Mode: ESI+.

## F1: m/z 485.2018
105.0693, 7% (C8H9+);
119.0853, 9% (C9H11+);
127.0389, 9% (C6H7O3+);
147.1165, 51% (C11H15+);
149.0597, 12% (C9H9O2+);
149.1319, 33% (C11H17+);
173.1324, 25% (C13H17+);
175.1482, 10% (C13H19+);
189.1270, 7% (C13H17O+);
191.1429, 9% (C13H19O+);
201.1276, 25% (C14H17O+);
207.1372, 7% (C13H19O2+);
219.1378, 100% (C14H19O2+);
226.7863, 5%;
237.1486, 13% (C14H21O3+)
ID: Composition C23H33O11+; not identified further. It comes off at 11.7 min.

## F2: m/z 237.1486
91.0543, 7% (C7H7+);
93.0694, 14% (C7H9+);
95.0853, 9% (C7H11+);
105.0694, 32% (C8H9+);
107.0852, 12% (C8H11+);
117.0697, 11% (C9H9+);
119.0851, 45% (C9H11+);
131.0490, 12%;
131.0850, 12% (C10H11+);
133.1007, 11% (C10H13+);
145.1005, 12% (C11H13+);
147.1165, 100% (C11H15+);
149.0593, 30% (C9H9O2+);
149.1322, 10% (C11H17+);
159.1165, 32% (C12H15+);
163.0763, 7%;
173.1323, 23% (C13H17+);
201.1272, 15% (C14H17O+)
ID: C14H21O3+; most likely C14H20O3 as [M+H]+. No structure assigned. It comes off at 11.7 min.

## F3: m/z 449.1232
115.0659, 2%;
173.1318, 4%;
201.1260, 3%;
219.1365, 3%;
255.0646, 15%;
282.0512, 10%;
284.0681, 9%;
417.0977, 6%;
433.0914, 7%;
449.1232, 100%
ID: Not annotated. It comes off at 11.8 min.

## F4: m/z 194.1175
107.0488, 20% (C7H7O+);
135.0437, 100% (C8H7O2+);
135.1167, 6% (C10H15+);
158.1405, 7%
ID: Composition C11H16NO2+; not identified further. It comes off at 11.8 min.

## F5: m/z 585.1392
137.0227, 2%;
177.0536, 4% (C10H9O3+);
255.0631, 2%;
283.0597, 2%;
285.0745, 8% (C16H13O5+);
351.0489, 3%;
390.0736, 3%;
415.0803, 23% (C24H15O7+);
416.0879, 10% (C24H16O7+•);
431.1116, 37% (C25H19O7+);
449.1215, 5% (C25H21O8+);
535.1000, 4% (C31H19O9+);
552.1038, 4%;
567.1276, 100% (C32H23O10+)
ID: C32H25O11+; most likely C32H24O11 as [M+H]+. No structure assigned. It comes off at 11.8 min.

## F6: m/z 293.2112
81.0331, 13% (C5H5O+);
81.0699, 6% (C6H9+);
95.0486, 9% (C6H7O+);
105.0695, 7% (C8H9+);
119.0852, 10% (C9H11+);
133.1012, 14% (C10H13+);
137.0227, 9% (C7H5O3+);
151.1114, 100% (C10H15O+);
159.0791, 12% (C11H11O+);
173.0959, 8%;
177.1272, 7% (C12H17O+);
201.1645, 8%;
229.1591, 12%;
245.7455, 5%;
293.2104, 17% (precursor)
ID: Composition C18H29O3+; not identified further. It comes off at 11.8 min.

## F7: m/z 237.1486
91.0538, 14% (C7H7+);
93.0697, 12% (C7H9+);
95.0848, 9% (C7H11+);
105.0695, 37% (C8H9+);
107.0853, 13% (C8H11+);
117.0695, 11% (C9H9+);
119.0851, 44% (C9H11+);
121.0642, 7% (C8H9O+);
131.0489, 13%;
131.0853, 23% (C10H11+);
133.1007, 14% (C10H13+);
145.1010, 15% (C11H13+);
147.1165, 100% (C11H15+);
149.0592, 38% (C9H9O2+);
149.1321, 14% (C11H17+);
159.1166, 33% (C12H15+);
173.1322, 28% (C13H17+);
201.1274, 15% (C14H17O+)
ID: C14H21O3+; most likely C14H20O3 as [M+H]+. No structure assigned. It comes off at 11.9 min.

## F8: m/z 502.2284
105.0693, 4%;
133.1012, 4%;
136.0945, 3%;
147.1165, 36% (C11H15+);
149.0601, 5% (C9H9O2+);
149.1322, 27% (C11H17+);
173.1322, 9% (C13H17+);
175.1472, 6% (C13H19+);
191.1432, 7% (C13H19O+);
201.1278, 12% (C14H17O+);
207.1378, 4%;
219.1379, 100% (C14H19O2+);
219.1623, 5%;
237.1487, 21% (C14H21O3+);
246.9805, 2%;
256.1936, 3%;
333.0726, 3%;
441.6706, 2%
ID: C23H36NO11+; most likely C23H32O11 as [M+NH4]+. No structure assigned. It comes off at 11.9 min.

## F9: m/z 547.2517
271.0419, 3%;
299.1979, 17% (C18H28NaO2+);
341.2077, 5% (C20H30NaO3+);
443.2404, 7%;
461.2503, 32% (C24H38NaO7+);
485.2495, 4% (C26H38NaO7+);
503.2604, 100% (C26H40NaO8+);
503.3486, 2%;
547.2501, 23% (precursor)
ID: C27H40NaO10+; most likely C27H40O10 as [M+Na]+. No structure assigned. It comes off at 12.0 min.

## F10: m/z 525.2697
107.0852, 13% (C8H11+);
109.1008, 16% (C8H13+);
119.0853, 18% (C9H11+);
121.1009, 51% (C9H13+);
123.1165, 15% (C9H15+);
133.1009, 65% (C10H13+);
135.1165, 17% (C10H15+);
137.0958, 46% (C9H13O+);
147.1165, 13% (C11H15+);
151.1115, 31% (C10H15O+);
175.1479, 79% (C13H19+);
185.1322, 13% (C14H17+);
201.1636, 24% (C15H21+);
203.1428, 47% (C14H19O+);
217.1583, 17% (C15H21O+);
241.1948, 18% (C18H25+);
259.2055, 84% (C18H27O+);
277.2161, 100% (C18H29O2+)
ID: Composition C27H41O10+; not identified further. It comes off at 12.1 min.

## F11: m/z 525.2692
93.0694, 22% (C7H9+);
107.0853, 20% (C8H11+);
109.1006, 20% (C8H13+);
119.0851, 25% (C9H11+);
121.1007, 49% (C9H13+);
123.1161, 19% (C9H15+);
133.1008, 81% (C10H13+);
135.1164, 25% (C10H15+);
137.0957, 60% (C9H13O+);
139.1114, 18% (C9H15O+);
151.1115, 40% (C10H15O+);
161.1320, 19% (C12H17+);
175.1479, 100% (C13H19+);
201.1633, 26% (C15H21+);
203.1427, 53% (C14H19O+);
241.1950, 21% (C18H25+);
259.2055, 87% (C18H27O+);
277.2159, 75% (C18H29O2+)
ID: Composition C27H41O10+; not identified further. It comes off at 12.1 min.

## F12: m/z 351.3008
123.1164, 53% (C9H15+);
212.1647, 13% (C12H22NO2+);
278.2115, 100% (C17H28NO2+);
316.2032, 9%;
334.2126, 33%;
351.3008, 26% (precursor)
ID: C21H39N2O2+; most likely C21H38N2O2 as [M+H]+. No structure assigned. It comes off at 12.2 min.
Chance of each structure for C21H38N2O2 [M+H]+: CCCCCCCCC1CC(=O)N(C2CC(C)(C)NC(C)(C)C2)C1=O, p=0.23 | CCC1C(=O)N(C2CC(C)(C)NC(C)(C)C2)C(=O)C1C(C)(CC)CC, p=0.05 | CCC(C)(C)CC1C(=O)N(C2CC(C)(C)NC(C)(C)C2)C(=O)C1(C)C, p=0.04 | other, p=0.68

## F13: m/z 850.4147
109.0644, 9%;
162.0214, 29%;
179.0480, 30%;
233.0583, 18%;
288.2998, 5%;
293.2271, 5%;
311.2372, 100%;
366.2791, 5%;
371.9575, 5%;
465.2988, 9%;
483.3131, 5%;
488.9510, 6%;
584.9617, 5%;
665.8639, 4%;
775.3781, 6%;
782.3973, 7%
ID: Unknown. It comes off at 12.2 min.

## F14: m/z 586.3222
81.0331, 5% (C5H5O+);
85.0279, 35% (C4H5O2+);
87.0072, 10% (C3H3O3+);
97.0278, 19% (C5H5O2+);
99.0436, 5% (C5H7O2+);
105.0177, 24% (C3H5O4+);
109.0279, 21% (C6H5O2+);
127.0385, 43% (C6H7O3+);
145.0490, 18% (C6H9O4+);
159.0285, 20% (C6H7O5+);
161.1324, 6% (C12H17+);
175.1480, 10% (C13H19+);
201.1637, 8% (C15H21+);
231.0500, 13% (C9H11O7+);
257.2265, 100% (C19H29+);
275.2375, 12%;
285.2223, 7%;
321.2429, 14%
ID: C29H48NO11+; most likely C29H44O11 as [M+NH4]+. No structure assigned. It comes off at 12.3 min.

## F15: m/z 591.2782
89.9245, 6%;
141.9365, 6%;
170.9002, 6%;
181.0495, 12% (C9H9O4+);
186.0731, 6%;
203.9732, 7%;
227.0513, 18% (C8H12NaO6+);
271.0419, 62% (C9H12NaO8+);
289.0514, 7% (C9H14NaO9+);
308.1234, 7%;
505.2769, 8% (C26H42NaO8+);
547.2876, 44% (C28H44NaO9+);
591.2777, 100% (precursor)
ID: C29H44NaO11+; most likely C29H44O11 as [M+Na]+. No structure assigned. It comes off at 12.3 min.

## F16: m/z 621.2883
227.0520, 3%;
535.2868, 18% (C27H44NaO9+);
559.2860, 2%;
577.1917, 3%;
577.2979, 100% (C29H46NaO10+);
603.2780, 3%;
621.2877, 94% (precursor)
ID: C30H46NaO12+; most likely C30H46O12 as [M+Na]+. No structure assigned. It comes off at 12.4 min.

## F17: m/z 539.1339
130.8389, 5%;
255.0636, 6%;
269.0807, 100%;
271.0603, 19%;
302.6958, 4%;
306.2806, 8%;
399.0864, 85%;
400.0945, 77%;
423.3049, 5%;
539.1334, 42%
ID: No confident match or formula. It comes off at 12.5 min.

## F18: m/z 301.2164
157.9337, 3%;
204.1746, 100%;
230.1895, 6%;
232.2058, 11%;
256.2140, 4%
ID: Unassigned. It comes off at 12.5 min.

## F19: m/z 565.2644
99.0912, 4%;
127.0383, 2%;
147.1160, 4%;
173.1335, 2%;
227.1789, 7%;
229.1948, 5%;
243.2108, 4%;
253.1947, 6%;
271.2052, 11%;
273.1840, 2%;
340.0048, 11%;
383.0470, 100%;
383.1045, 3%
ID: Unassigned. It comes off at 12.6 min.

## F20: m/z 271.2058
119.0844, 15% (C9H11+);
145.1024, 18%;
157.0995, 17%;
169.1007, 29% (C13H13+);
171.1165, 100% (C13H15+);
173.1322, 15% (C13H17+);
197.1322, 65% (C15H17+);
207.2208, 16%;
211.1463, 14%;
225.1622, 14% (C17H21+);
227.1794, 63% (C17H23+);
253.1951, 35% (C19H25+)
ID: Composition C19H27O+; not identified further. It comes off at 12.6 min.

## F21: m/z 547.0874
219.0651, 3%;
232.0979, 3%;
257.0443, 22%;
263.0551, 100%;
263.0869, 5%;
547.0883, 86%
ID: No annotation. It comes off at 12.7 min.

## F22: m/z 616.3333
85.0278, 5% (C4H5O2+);
97.0269, 5%;
105.0175, 6% (C3H5O4+);
127.0384, 14% (C6H7O3+);
192.2130, 5%;
231.0502, 12% (C9H11O7+);
255.2108, 22% (C19H27+);
273.2208, 11% (C19H29O+);
315.2300, 7% (C21H31O2+);
333.2423, 100% (C21H33O3+);
598.4244, 6%
ID: C30H50NO12+; most likely C30H46O12 as [M+NH4]+. No structure assigned. Likely class: Prenol lipids. It comes off at 12.7 min.

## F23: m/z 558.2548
85.0282, 6% (C4H5O2+);
97.0281, 4%;
105.0178, 4% (C3H5O4+);
109.0282, 12% (C6H5O2+);
119.0850, 5% (C9H11+);
127.0387, 14% (C6H7O3+);
159.0283, 5% (C6H7O5+);
187.1480, 98% (C14H19+);
205.1220, 4% (C13H17O2+);
211.1483, 9% (C16H19+);
229.1584, 88% (C16H21O+);
231.1736, 10% (C16H23O+);
233.1535, 4%;
239.1433, 3%;
247.1691, 43% (C16H23O2+);
257.1527, 21% (C17H21O2+);
275.1639, 100% (C17H23O3+)
ID: C26H40NO12+; most likely C26H36O12 as [M+NH4]+. No structure assigned. It comes off at 12.9 min.

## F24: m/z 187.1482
96.0191, 6%;
105.0694, 6% (C8H9+);
117.0694, 100% (C9H9+);
118.9671, 13%;
131.0849, 21% (C10H11+);
143.0856, 15% (C11H11+);
145.1013, 11% (C11H13+);
157.1007, 9% (C12H13+);
158.1097, 8%;
187.1475, 10% (precursor)
ID: Composition C14H19+; not identified further. It comes off at 12.9 min.

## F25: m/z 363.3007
123.1163, 35% (C9H15+);
224.1641, 17% (C13H22NO2+);
290.2114, 100% (C18H28NO2+);
363.2999, 15% (precursor)
ID: C22H39N2O2+; most likely C22H38N2O2 as [M+H]+. No structure assigned. It comes off at 12.9 min.

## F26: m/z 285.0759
190.9121, 1%;
194.1479, 1%;
215.0868, 1%;
242.0573, 16% (C14H10O4+•);
259.2691, 1%;
270.0523, 25% (C15H10O5+•);
285.0757, 100% (precursor)
ID: C16H13O5+; most likely C16H12O5 as [M+H]+. No structure assigned. It comes off at 13.0 min.
Chance of each structure: Acacetin, COc1ccc(-c2cc(=O)c3c(O)cc(O)cc3o2)cc1 as [M+H]+, p=0.35 | 2-(3-hydroxy-4-methoxyphenyl)chromenylium-5,7-diol, COc1ccc(-c2ccc3c(O)cc(O)cc3[o+]2)cc1O as [M]+, p=0.08 | other, p=0.57

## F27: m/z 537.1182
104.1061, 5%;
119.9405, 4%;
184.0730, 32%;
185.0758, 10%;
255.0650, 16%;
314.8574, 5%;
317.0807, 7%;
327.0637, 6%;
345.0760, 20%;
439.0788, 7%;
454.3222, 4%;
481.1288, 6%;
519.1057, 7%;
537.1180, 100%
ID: Unassigned. It comes off at 13.2 min.

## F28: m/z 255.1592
83.0851, 11% (C6H11+);
95.0851, 37% (C7H11+);
107.0850, 27% (C8H11+);
109.1007, 100% (C8H13+);
111.0799, 42% (C7H11O+);
123.0799, 12% (C8H11O+);
123.1162, 20% (C9H15+);
125.0957, 27% (C8H13O+);
135.0800, 33% (C9H11O+);
137.0957, 42% (C9H13O+);
139.0750, 72% (C8H11O2+);
149.1321, 84% (C11H17+);
151.1478, 71% (C11H19+);
153.0905, 23% (C9H13O2+);
167.1427, 75% (C11H19O+);
177.1274, 13% (C12H17O+);
191.1426, 11% (C13H19O+);
195.1376, 81% (C12H19O2+)
ID: Composition C14H23O4+; not identified further. It comes off at 13.4 min.

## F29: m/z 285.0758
162.1892, 1%;
242.0573, 16% (C14H10O4+•);
270.0523, 22% (C15H10O5+•);
285.0757, 100% (precursor)
ID: Composition C16H13O5+; not identified further. Possibly formed in the source. It comes off at 13.6 min.

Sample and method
Species: Sorghum bicolor
MS platform: Orbitrap Fusion
Study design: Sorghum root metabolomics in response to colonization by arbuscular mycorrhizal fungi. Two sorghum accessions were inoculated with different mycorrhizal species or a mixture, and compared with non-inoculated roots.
Sample metadata: method: HSS T3 reversed-phase LC, positive ESI, Orbitrap Fusion; strain: accession PI29; material: root
Dataset: Sorghum Root Metabolomics
Tags: Sorghum, root, plant
Repository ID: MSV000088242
